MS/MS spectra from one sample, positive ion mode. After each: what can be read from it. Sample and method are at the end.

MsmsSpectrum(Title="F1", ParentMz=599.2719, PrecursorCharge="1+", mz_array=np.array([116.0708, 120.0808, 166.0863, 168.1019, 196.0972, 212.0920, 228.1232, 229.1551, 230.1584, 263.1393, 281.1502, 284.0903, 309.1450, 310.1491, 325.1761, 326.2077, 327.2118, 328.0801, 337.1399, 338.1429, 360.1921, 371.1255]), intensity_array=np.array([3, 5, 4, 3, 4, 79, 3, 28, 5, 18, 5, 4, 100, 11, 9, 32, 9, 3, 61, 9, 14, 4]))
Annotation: No confident match or formula. Retention 4.4 min.

MsmsSpectrum(Title="F2", ParentMz=362.2180, PrecursorCharge="1+", mz_array=np.array([113.0598, 123.0804, 130.0653, 131.0687, 146.0602, 156.1023, 188.0708, 189.0741, 212.0706, 224.1647, 228.1022, 231.1227, 272.0921, 273.0953, 299.1031, 301.1183, 328.0819, 343.1656, 344.1693, 344.2059, 345.1094, 362.2171]), intensity_array=np.array([9, 6, 84, 5, 14, 11, 100, 6, 5, 26, 36, 5, 43, 5, 23, 7, 15, 30, 13, 11, 10, 7]), assignment=["C6H9O2+", "C8H11O+", "C9H8N+", "", "C9H8NO+", "C8H14NO2+", "C11H10NO2+", "", "", "C13H22NO2+", "", "C11H19O5+", "", "", "", "", "", "", "", "C17H30NO6+ loss of H2O", "", "precursor"])
Annotation: Likely formula C17H31NO7 ([M+H]+, ion C17H32NO7+). Estimated probability 0.90. Retention 4.5 min.

MsmsSpectrum(Title="F3", ParentMz=427.1868, PrecursorCharge="1+", mz_array=np.array([120.0810, 131.0494, 144.0658, 166.0865, 216.1023, 217.1057, 234.1129, 244.0973, 245.1008, 262.1078, 263.1114]), intensity_array=np.array([17, 2, 2, 3, 100, 7, 5, 28, 2, 56, 4]), assignment=["C8H10N+", "", "", "", "C13H14NO2+", "", "C13H16NO3+", "C14H14NO3+", "", "C14H16NO4+", ""])
Annotation: Likely formula C23H26N2O6 ([M+H]+, ion C23H27N2O6+). Class: Carboxylic acids and derivatives. Estimated probability 0.99. Retention 4.5 min.
Chance of each structure for C23H26N2O6 [M+H]+: O=C(CCCC(=O)NC(Cc1ccccc1)C(=O)O)NC(Cc1ccccc1)C(=O)O (in silico) 0.12; something else 0.88

MsmsSpectrum(Title="F4", ParentMz=396.2021, PrecursorCharge="1+", mz_array=np.array([103.0392, 111.0807, 120.0810, 157.0862, 173.0600, 190.0865, 222.1129, 231.1232, 237.1605, 258.1494, 259.1527, 286.1442, 287.1480, 304.1548, 360.1814, 378.1918, 379.1949]), intensity_array=np.array([6, 3, 46, 4, 4, 3, 4, 15, 2, 100, 12, 22, 3, 10, 5, 32, 5]), assignment=["C4H7O3+", "", "C8H10N+", "", "", "", "", "C11H19O5+", "", "C16H20NO2+", "", "C17H20NO3+", "", "C17H22NO4+ loss of C3H8O3", "C20H26NO5+ loss of 2 H2O", "C20H28NO6+ loss of H2O", ""])
Annotation: Likely formula C20H29NO7 ([M+H]+, ion C20H30NO7+). Class: Carboxylic acids and derivatives. Estimated probability 1.00. Retention 4.5 min.

MsmsSpectrum(Title="F5", ParentMz=378.1916, PrecursorCharge="1+", mz_array=np.array([103.0391, 103.0542, 111.0805, 113.0596, 120.0810, 123.0807, 131.0496, 139.0757, 145.0652, 157.0860, 166.0866, 173.0600, 190.0867, 222.1129, 231.1232, 258.1494, 259.1529, 286.1443, 304.1543, 332.1498, 360.1811, 378.1917]), intensity_array=np.array([11, 4, 4, 3, 33, 3, 2, 3, 3, 3, 4, 4, 4, 6, 6, 100, 8, 19, 2, 3, 4, 25]), assignment=["C4H7O3+", "", "", "", "C8H10N+", "", "", "", "", "", "C9H12NO2+", "C11H9O2+", "C11H12NO2+", "C12H16NO3+", "C11H19O5+", "C16H20NO2+", "", "C17H20NO3+ loss of C3H8O3", "", "", "", "precursor"])
Annotation: The ion is C20H28NO6+. Class: Carboxylic acids and derivatives. Estimated probability 0.99. Retention 4.5 min.

MsmsSpectrum(Title="F6", ParentMz=393.2022, PrecursorCharge="1+", mz_array=np.array([101.0600, 113.0598, 114.0551, 120.0809, 132.1021, 144.0658, 166.0863, 182.1178, 183.1211, 200.1283, 212.1280, 216.1022, 217.1057, 228.1234, 229.1273, 230.1178, 234.1129, 244.0972, 256.1333, 262.1077, 263.1112, 346.1649]), intensity_array=np.array([5, 6, 20, 100, 9, 13, 7, 95, 6, 9, 6, 84, 8, 95, 6, 5, 31, 26, 7, 60, 8, 7]), assignment=["C5H9O2+", "C6H9O2+", "C5H8NO2+", "C8H10N+", "C6H14NO2+", "C6H10NO3+", "C9H12NO2+", "C10H16NO2+", "", "C10H18NO3+", "C11H18NO3+", "C13H14NO2+", "", "C11H18NO4+", "", "C14H16NO2+", "C13H16NO3+", "C14H14NO3+", "C16H18NO2+", "C14H16NO4+", "", "C19H24NO5+ loss of CH5NO"])
Annotation: Likely formula C20H28N2O6 ([M+H]+, ion C20H29N2O6+). Class: Carboxylic acids and derivatives. Estimated probability 0.99. Retention 4.5 min.

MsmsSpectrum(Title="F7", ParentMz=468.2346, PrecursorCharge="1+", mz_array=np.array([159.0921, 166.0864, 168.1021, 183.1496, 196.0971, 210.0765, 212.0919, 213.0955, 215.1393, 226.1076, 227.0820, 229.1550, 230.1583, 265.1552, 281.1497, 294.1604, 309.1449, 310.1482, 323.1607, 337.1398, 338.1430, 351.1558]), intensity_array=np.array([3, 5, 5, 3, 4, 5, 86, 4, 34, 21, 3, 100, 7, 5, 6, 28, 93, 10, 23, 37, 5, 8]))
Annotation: Not annotated. Retention 4.6 min.

MsmsSpectrum(Title="F8", ParentMz=463.2077, PrecursorCharge="1+", mz_array=np.array([120.0809, 172.0759, 188.1435, 202.1076, 240.1386, 252.1234, 275.1756, 285.1237, 286.1441, 297.1235, 298.1288, 303.1706, 304.1741, 331.1292, 349.1762, 350.1796, 353.1864, 371.1970, 399.1919, 400.1952, 417.2024, 445.1974]), intensity_array=np.array([44, 12, 22, 7, 6, 17, 9, 54, 7, 8, 10, 100, 10, 16, 63, 8, 30, 8, 94, 14, 16, 18]), assignment=["C8H10N+", "C11H10NO+", "C13H18N+", "C9H16NO4+", "C16H18NO+", "C13H18NO4+", "C16H23N2O2+", "C16H17N2O3+", "C17H20NO3+", "C17H17N2O3+", "C14H20NO6+", "C17H23N2O3+", "", "C17H19N2O5+", "C18H25N2O5+", "", "C21H25N2O3+", "C21H27N2O4+ loss of C2H4O4", "C22H27N2O5+ loss of CH2O2 + H2O", "", "C22H29N2O6+ loss of CH2O2", "C23H29N2O7+ loss of H2O"])
Annotation: Likely formula C23H30N2O8 ([M+H]+, ion C23H31N2O8+). Class: Carboxylic acids and derivatives. Estimated probability 0.94. Retention 4.6 min.

MsmsSpectrum(Title="F9", ParentMz=288.1808, PrecursorCharge="1+", mz_array=np.array([132.1020, 156.1021, 157.0862, 224.1648, 225.1683, 226.1076, 241.1267, 242.1753, 270.1703]), intensity_array=np.array([14, 41, 3, 100, 6, 2, 3, 2, 27]), assignment=["C6H14NO2+", "C8H14NO2+", "", "C13H22NO2+ loss of CH2O2 + H2O", "", "", "", "", "C14H24NO4+ loss of H2O"])
Annotation: Likely formula C14H25NO5 ([M+H]+, ion C14H26NO5+). Class: Carboxylic acids and derivatives. Estimated probability 0.99. Retention 4.6 min.

MsmsSpectrum(Title="F10", ParentMz=286.1288, PrecursorCharge="1+", mz_array=np.array([126.0550, 127.0391, 132.1021, 138.0551, 150.1279, 154.0501, 155.0705, 156.0657, 166.0501, 166.0864, 172.0606, 176.1073, 178.1229, 184.0608, 194.1177, 196.1333, 222.1128, 222.1488, 240.1233, 241.1266, 245.1287, 286.1288]), intensity_array=np.array([3, 21, 25, 4, 3, 5, 3, 13, 5, 5, 13, 5, 7, 5, 26, 7, 43, 4, 100, 7, 3, 5]), assignment=["", "C6H7O3+", "C6H14NO2+", "C7H8NO2+", "", "C7H8NO3+", "", "C7H10NO3+", "C8H8NO3+", "C9H12NO2+", "C7H10NO4+", "C11H14NO+", "C11H16NO+", "C8H10NO4+", "C11H16NO2+ loss of C2H4O4", "C11H18NO2+ loss of C2H2O4", "C12H16NO3+ loss of CH2O2 + H2O", "", "C12H18NO4+ loss of CH2O2", "", "", "precursor"])
Annotation: Likely formula C13H19NO6 ([M+H]+, ion C13H20NO6+). Class: Carboxylic acids and derivatives. Estimated probability 0.98. Retention 4.7 min.

MsmsSpectrum(Title="F11", ParentMz=337.1400, PrecursorCharge="1+", mz_array=np.array([120.0809, 127.0391, 166.0865, 184.1123, 210.0917, 212.1073, 228.1022, 230.1179, 246.1129, 256.0972, 257.1008, 258.1130, 274.1078, 275.1111, 276.1236, 320.1133, 321.1165]), intensity_array=np.array([20, 10, 31, 7, 18, 28, 18, 5, 9, 56, 4, 2, 100, 8, 3, 50, 4]), assignment=["C8H10N+", "C6H7O3+", "C9H12NO2+", "C13H14N+", "C14H12NO+", "C14H14NO+", "C14H14NO2+", "C14H16NO2+", "C14H16NO3+ loss of C2H5NO3", "C15H14NO3+ loss of CH7NO3", "", "", "C15H16NO4+ loss of CH5NO2", "", "", "C16H18NO6+ loss of NH3", ""])
Annotation: Likely formula C16H17NO6 ([M+NH4]+, ion C16H21N2O6+). Class: Carboxylic acids and derivatives. Estimated probability 0.99. Retention 4.7 min.

MsmsSpectrum(Title="F12", ParentMz=399.1766, PrecursorCharge="1+", mz_array=np.array([110.0602, 111.0442, 123.0806, 128.0708, 129.1023, 130.0865, 178.0859, 179.1182, 180.1023, 195.1128, 196.1336, 197.1283, 223.1080, 224.0921, 225.0955, 225.1232, 243.1346, 269.1137, 353.1711, 353.2439, 355.1875, 399.1773]), intensity_array=np.array([6, 5, 7, 35, 8, 19, 7, 21, 30, 6, 17, 14, 6, 100, 7, 5, 23, 5, 21, 10, 20, 18]), assignment=["C6H8NO+", "C6H7O2+", "C8H11O+", "C6H10NO2+", "", "C6H12NO2+", "C10H12NO2+", "C10H15N2O+", "C10H14NO2+", "C10H15N2O2+", "C11H18NO2+", "C10H17N2O2+", "C11H15N2O3+", "C11H14NO4+", "", "C11H17N2O3+", "C11H19N2O4+", "C12H17N2O5+", "C17H25N2O6+ loss of CH2O2", "", "C17H27N2O6+ loss of CO2", "precursor"])
Annotation: Best ion formula, uncertain: C18H27N2O8+. Estimated probability 0.88. Retention 4.7 min.

MsmsSpectrum(Title="F13", ParentMz=322.1653, PrecursorCharge="1+", mz_array=np.array([120.0809, 131.0493, 166.0865, 173.0599, 258.1492, 259.1526, 286.1441, 304.1548]), intensity_array=np.array([28, 2, 16, 3, 100, 11, 11, 9]), assignment=["C8H10N+", "", "C9H12NO2+", "", "C16H20NO2+ loss of CH2O2 + H2O", "", "C17H20NO3+ loss of 2 H2O", "C17H22NO4+ loss of H2O"])
Annotation: Likely formula C17H23NO5 ([M+H]+, ion C17H24NO5+). Class: Carboxylic acids and derivatives. Estimated probability 0.99. Retention 4.8 min.

MsmsSpectrum(Title="F14", ParentMz=320.1130, PrecursorCharge="1+", mz_array=np.array([103.0544, 119.0731, 120.0809, 127.0391, 131.0493, 166.0865, 172.0759, 184.1123, 200.1072, 210.0916, 211.0946, 212.1073, 213.1108, 228.1022, 229.1058, 230.1180, 246.1128, 256.0971, 257.1008, 274.1077, 275.1112, 320.1135]), intensity_array=np.array([5, 9, 98, 52, 9, 69, 7, 26, 6, 81, 6, 67, 7, 73, 6, 12, 23, 80, 7, 100, 10, 7]), assignment=["C8H7+", "", "C8H10N+", "C6H7O3+", "C9H7O+", "C9H12NO2+", "C11H10NO+", "C13H14N+", "C13H14NO+", "C14H12NO+", "", "C14H14NO+", "", "C14H14NO2+ loss of C2H4O4", "", "C14H16NO2+ loss of C2H2O4", "C14H16NO3+ loss of C2H2O3", "C15H14NO3+ loss of CH2O2 + H2O", "", "C15H16NO4+ loss of CH2O2", "", "precursor"])
Annotation: Likely formula C16H17NO6 ([M+H]+, ion C16H18NO6+). Class: Carboxylic acids and derivatives. Estimated probability 0.97. Retention 4.8 min.

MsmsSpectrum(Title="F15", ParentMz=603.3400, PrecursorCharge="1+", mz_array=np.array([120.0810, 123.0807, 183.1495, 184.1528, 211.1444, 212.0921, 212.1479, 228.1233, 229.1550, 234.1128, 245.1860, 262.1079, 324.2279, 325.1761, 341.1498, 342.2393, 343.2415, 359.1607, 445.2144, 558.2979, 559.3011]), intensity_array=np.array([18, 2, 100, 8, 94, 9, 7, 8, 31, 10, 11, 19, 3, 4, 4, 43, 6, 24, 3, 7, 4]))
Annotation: Unknown. Retention 5.0 min.

MsmsSpectrum(Title="F16", ParentMz=334.1287, PrecursorCharge="1+", mz_array=np.array([107.0493, 113.0598, 115.0754, 118.0864, 120.0809, 125.0599, 129.0699, 141.0548, 145.0650, 166.0865, 171.0442, 189.0548, 198.1279, 224.1072, 226.1229, 242.1178, 243.1211, 244.1336, 270.1128, 271.1163, 288.1233, 289.1268]), intensity_array=np.array([13, 17, 7, 13, 63, 10, 9, 6, 11, 53, 5, 6, 25, 43, 37, 54, 6, 25, 92, 8, 100, 11]), assignment=["C7H7O+", "C6H9O2+", "C6H11O2+", "C5H12NO2+", "C8H10N+", "C7H9O2+", "C10H9+", "C7H9O3+", "C10H9O+", "C9H12NO2+", "C11H7O2+", "C11H9O3+", "C14H16N+", "C15H14NO+", "C15H16NO+", "C15H16NO2+ loss of C2H4O4", "", "C15H18NO2+ loss of C2H2O4", "C16H16NO3+ loss of CH2O2 + H2O", "", "C16H18NO4+ loss of CH2O2", ""])
Annotation: Likely formula C17H19NO6 ([M+H]+, ion C17H20NO6+). Class: Carboxylic acids and derivatives. Estimated probability 0.99. Retention 5.1 min.

MsmsSpectrum(Title="F17", ParentMz=317.1713, PrecursorCharge="1+", mz_array=np.array([118.0864, 141.0184, 155.0704, 194.0813, 208.1335, 210.1490, 236.1284, 254.1390, 255.1425, 256.1545, 282.1339, 300.1446, 301.1480]), intensity_array=np.array([20, 7, 5, 5, 7, 4, 22, 100, 9, 2, 8, 51, 5]), assignment=["C5H12NO2+", "C6H5O4+", "C8H11O3+", "", "C12H18NO2+", "", "C13H18NO3+ loss of CH7NO3", "C13H20NO4+ loss of CH5NO2", "", "", "C14H20NO5+ loss of H2O + NH3", "C14H22NO6+ loss of NH3", ""])
Annotation: Likely formula C14H21NO6 ([M+NH4]+, ion C14H25N2O6+). Class: Carboxylic acids and derivatives. Estimated probability 0.99. Retention 5.2 min.

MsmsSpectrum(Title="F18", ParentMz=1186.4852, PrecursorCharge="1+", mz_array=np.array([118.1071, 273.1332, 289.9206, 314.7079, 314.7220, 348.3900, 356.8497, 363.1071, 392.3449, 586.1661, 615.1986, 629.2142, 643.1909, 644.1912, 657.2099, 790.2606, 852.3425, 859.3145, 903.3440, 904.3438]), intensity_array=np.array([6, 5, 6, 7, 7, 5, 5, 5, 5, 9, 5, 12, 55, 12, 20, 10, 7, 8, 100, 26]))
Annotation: Not annotated. Retention 5.2 min.

MsmsSpectrum(Title="F19", ParentMz=348.1443, PrecursorCharge="1+", mz_array=np.array([113.0235, 120.0809, 121.0843, 137.0600, 141.0184, 155.0705, 156.0810, 166.0866, 167.0897, 212.1436, 238.1230, 239.1264, 240.1387, 241.1423, 256.1336, 258.1494, 274.1444, 284.1286, 285.1318, 302.1392, 303.1428, 348.1440]), intensity_array=np.array([5, 100, 6, 4, 36, 18, 6, 89, 5, 18, 55, 4, 50, 4, 30, 13, 4, 56, 8, 48, 5, 4]), assignment=["C5H5O3+", "C8H10N+", "", "C8H9O2+", "C6H5O4+", "C8H11O3+", "C11H10N+", "C9H12NO2+", "", "C15H18N+", "C16H16NO+", "", "C16H18NO+", "", "C16H18NO2+ loss of C2H4O4", "C16H20NO2+ loss of C2H2O4", "C16H20NO3+ loss of C2H2O3", "C17H18NO3+ loss of CH2O2 + H2O", "", "C17H20NO4+ loss of CH2O2", "", "precursor"])
Annotation: The ion is C18H22NO6+. Class: Carboxylic acids and derivatives. Estimated probability 1.00. Retention 5.6 min.

MsmsSpectrum(Title="F20", ParentMz=365.1713, PrecursorCharge="1+", mz_array=np.array([101.0600, 120.0810, 141.0183, 155.0704, 166.0865, 167.0899, 212.1436, 238.1230, 240.1387, 241.1422, 256.1336, 258.1490, 274.1445, 284.1286, 285.1318, 286.1439, 302.1391, 303.1423, 304.1546, 330.1343, 348.1447, 349.1480]), intensity_array=np.array([3, 50, 16, 12, 87, 6, 11, 33, 52, 6, 20, 15, 5, 93, 13, 6, 100, 11, 8, 4, 70, 9]), assignment=["", "C8H10N+", "C6H5O4+", "C8H11O3+", "C9H12NO2+", "", "C15H18N+", "C16H16NO+", "C16H18NO+", "", "C16H18NO2+", "C16H20NO2+", "C16H20NO3+ loss of C2H5NO3", "C17H18NO3+ loss of CH7NO3", "", "C17H20NO3+ loss of CH5NO3", "C17H20NO4+ loss of CH5NO2", "", "C17H22NO4+ loss of CH3NO2", "", "C18H22NO6+ loss of NH3", ""])
Annotation: The ion is C18H25N2O6+. Class: Carboxylic acids and derivatives. Estimated probability 0.98. Retention 5.6 min.

MsmsSpectrum(Title="F21", ParentMz=314.1599, PrecursorCharge="1+", mz_array=np.array([113.0235, 132.1021, 138.0914, 140.1073, 141.0184, 155.0705, 182.0814, 184.0971, 196.0970, 200.0920, 204.1386, 206.1544, 208.0970, 212.0924, 222.1492, 224.1648, 240.0871, 250.1442, 251.1477, 268.1548, 269.1581, 314.1602]), intensity_array=np.array([5, 59, 5, 6, 39, 25, 5, 26, 7, 18, 6, 9, 5, 11, 24, 13, 5, 65, 6, 100, 7, 8]), assignment=["C5H5O3+", "C6H14NO2+", "C8H12NO+", "C8H14NO+", "C6H5O4+", "C8H11O3+", "C9H12NO3+", "C9H14NO3+", "C10H14NO3+", "C9H14NO4+", "C13H18NO+", "C13H20NO+", "C11H14NO3+", "C10H14NO4+", "C13H20NO2+ loss of C2H4O4", "C13H22NO2+ loss of C2H2O4", "C11H14NO5+ loss of C4H10O", "C14H20NO3+ loss of CH2O2 + H2O", "", "C14H22NO4+ loss of CH2O2", "", "precursor"])
Annotation: The ion is C15H24NO6+. Class: Carboxylic acids and derivatives. Estimated probability 1.00. Retention 5.7 min.

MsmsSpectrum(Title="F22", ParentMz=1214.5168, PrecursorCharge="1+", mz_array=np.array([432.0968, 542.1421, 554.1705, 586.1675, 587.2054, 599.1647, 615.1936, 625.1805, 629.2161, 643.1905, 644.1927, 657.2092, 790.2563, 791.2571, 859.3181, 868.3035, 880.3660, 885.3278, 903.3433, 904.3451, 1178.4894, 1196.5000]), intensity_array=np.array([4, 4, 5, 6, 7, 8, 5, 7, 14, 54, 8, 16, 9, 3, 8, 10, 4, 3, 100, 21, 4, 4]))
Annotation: Unassigned. Retention 5.8 min.

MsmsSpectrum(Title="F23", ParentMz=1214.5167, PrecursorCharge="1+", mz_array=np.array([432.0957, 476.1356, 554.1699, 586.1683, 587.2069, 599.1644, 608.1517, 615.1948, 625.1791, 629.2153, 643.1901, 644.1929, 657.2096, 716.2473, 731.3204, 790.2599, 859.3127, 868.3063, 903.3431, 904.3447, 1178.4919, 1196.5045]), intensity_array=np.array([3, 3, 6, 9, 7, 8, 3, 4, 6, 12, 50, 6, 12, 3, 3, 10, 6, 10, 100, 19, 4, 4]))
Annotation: Unassigned. Retention 5.9 min.

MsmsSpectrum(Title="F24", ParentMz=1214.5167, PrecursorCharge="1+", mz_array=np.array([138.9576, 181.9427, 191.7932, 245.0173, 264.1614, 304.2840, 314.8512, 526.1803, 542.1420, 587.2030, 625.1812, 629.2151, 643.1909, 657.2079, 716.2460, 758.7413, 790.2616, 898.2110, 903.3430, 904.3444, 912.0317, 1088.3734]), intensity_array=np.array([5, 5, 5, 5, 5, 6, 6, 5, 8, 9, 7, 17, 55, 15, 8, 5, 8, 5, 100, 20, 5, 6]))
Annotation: Not annotated. Retention 6.0 min.

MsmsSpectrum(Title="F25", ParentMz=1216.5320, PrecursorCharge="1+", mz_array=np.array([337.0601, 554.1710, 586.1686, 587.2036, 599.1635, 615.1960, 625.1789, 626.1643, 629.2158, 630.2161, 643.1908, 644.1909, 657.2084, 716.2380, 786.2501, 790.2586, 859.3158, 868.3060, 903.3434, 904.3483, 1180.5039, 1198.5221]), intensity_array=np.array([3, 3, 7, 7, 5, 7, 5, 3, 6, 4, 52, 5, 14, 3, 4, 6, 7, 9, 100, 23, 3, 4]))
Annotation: Unassigned. Retention 6.1 min.

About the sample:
Organism or sample type: Bradyrhizobium sp. CF659
Instrument: Q Exactive
Sample: medium: R2A; method: C18 reverse phase, positive mode, Q Exactive; strain: Bradyrhizobium sp. CF659; material: culture supernatant; extract: methanol-water (1:1)
Dataset: Populus trees 153 microbial isolates
